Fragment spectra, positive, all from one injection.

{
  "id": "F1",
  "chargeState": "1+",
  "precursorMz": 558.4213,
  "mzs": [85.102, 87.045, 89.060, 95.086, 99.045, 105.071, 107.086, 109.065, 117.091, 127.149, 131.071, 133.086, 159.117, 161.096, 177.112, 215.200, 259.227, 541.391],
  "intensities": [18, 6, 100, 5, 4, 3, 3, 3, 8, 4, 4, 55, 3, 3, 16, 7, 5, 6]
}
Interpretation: Level 3: related to the [M+NH4]+ ion of Polidocanol, CCCCCCCCCCCCOCCOCCOCCOCCOCCOCCOCCOCCOCCO, with -C3H6 (-42.0470 Da). Ion C27H60NO10+, neutral C27H56O10. Treat the relationship as a lead only. Eluted at 600 s.
Fragment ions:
  85.102 C6H13+
  87.045 C4H7O2+
  89.060 C4H9O2+
  117.091 C6H13O2+
  127.149 C9H19+
  131.071 C6H11O3+
  133.086 C6H13O3+
  177.112 C8H17O4+
  215.200 C13H27O2+
  259.227 C15H31O3+

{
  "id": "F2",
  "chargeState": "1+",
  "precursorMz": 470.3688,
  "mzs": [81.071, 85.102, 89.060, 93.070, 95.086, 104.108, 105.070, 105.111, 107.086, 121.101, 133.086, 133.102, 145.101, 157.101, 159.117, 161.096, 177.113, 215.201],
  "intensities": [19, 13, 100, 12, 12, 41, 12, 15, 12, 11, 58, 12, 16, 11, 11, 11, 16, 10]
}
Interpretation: Composition C23H52NO8+; not identified further. Eluted at 602 s.
Fragment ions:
  81.071 C6H9+
  85.102 C6H13+
  89.060 C4H9O2+
  93.070 C7H9+
  95.086 C7H11+
  105.070 C8H9+
  107.086 C8H11+
  121.101 C9H13+
  133.086 C6H13O3+
  133.102 C10H13+
  159.117 C12H15+
  161.096 C11H13O+
  177.113 C8H17O4+
  215.201 C13H27O2+

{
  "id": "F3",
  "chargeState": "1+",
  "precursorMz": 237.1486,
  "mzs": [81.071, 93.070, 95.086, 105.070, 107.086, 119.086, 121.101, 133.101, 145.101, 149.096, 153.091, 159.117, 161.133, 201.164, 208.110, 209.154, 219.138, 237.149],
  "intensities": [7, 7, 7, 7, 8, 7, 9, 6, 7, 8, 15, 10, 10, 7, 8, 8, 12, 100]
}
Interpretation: Level 3: related to the [M+H-H2O]+ ion of Walleminone, C=C1CC(O)C(O)C(C)C(=O)CC2C1CC2(C)C, with +O -CH2 (+1.9793 Da). That gives C14H21O3+. The formula is firmer than the structure. Eluted at 597 s.
Fragment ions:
  81.071 C6H9+ (C8H12O3 lost)
  93.070 C7H9+ (C7H12O3 lost)
  95.086 C7H11+ (C7H10O3 lost)
  105.070 C8H9+ (C6H12O3 lost)
  107.086 C8H11+ (C6H10O3 lost)
  119.086 C9H11+ (C5H10O3 lost)
  121.101 C9H13+ (C5H8O3 lost)
  133.101 C10H13+ (C4H8O3 lost)
  149.096 C10H13O+ (C4H8O2 lost)
  159.117 C12H15+ (C2H6O3 lost)
  161.133 C12H17+ (C2H4O3 lost)
  219.138 C14H19O2+ (H2O lost)
  237.149 precursor

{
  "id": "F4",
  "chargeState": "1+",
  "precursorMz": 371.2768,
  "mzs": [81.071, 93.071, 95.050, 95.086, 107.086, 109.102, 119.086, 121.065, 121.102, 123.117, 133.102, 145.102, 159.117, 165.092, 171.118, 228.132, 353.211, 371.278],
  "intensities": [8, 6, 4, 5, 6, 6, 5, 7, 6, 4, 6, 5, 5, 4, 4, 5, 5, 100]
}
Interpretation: Likely formula C19H40O5 ([M+Na]+, ion C19H40NaO5+). Class: Organooxygen compounds. Another ion of the same compound would help confirm this. Eluted at 640 s.
Fragment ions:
  81.071 C6H9+
  93.071 C7H9+
  95.050 C6H7O+
  95.086 C7H11+
  107.086 C8H11+
  109.102 C8H13+
  119.086 C9H11+
  121.065 C8H9O+
  121.102 C9H13+
  123.117 C9H15+
  133.102 C10H13+
  159.117 C12H15+
  371.278 precursor

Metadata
Source given for the study: environmental samples
Instrument: Q Exactive
Preparation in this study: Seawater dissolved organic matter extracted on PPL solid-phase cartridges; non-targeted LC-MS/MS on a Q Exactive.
Extract: PPL solid-phase extraction
Material: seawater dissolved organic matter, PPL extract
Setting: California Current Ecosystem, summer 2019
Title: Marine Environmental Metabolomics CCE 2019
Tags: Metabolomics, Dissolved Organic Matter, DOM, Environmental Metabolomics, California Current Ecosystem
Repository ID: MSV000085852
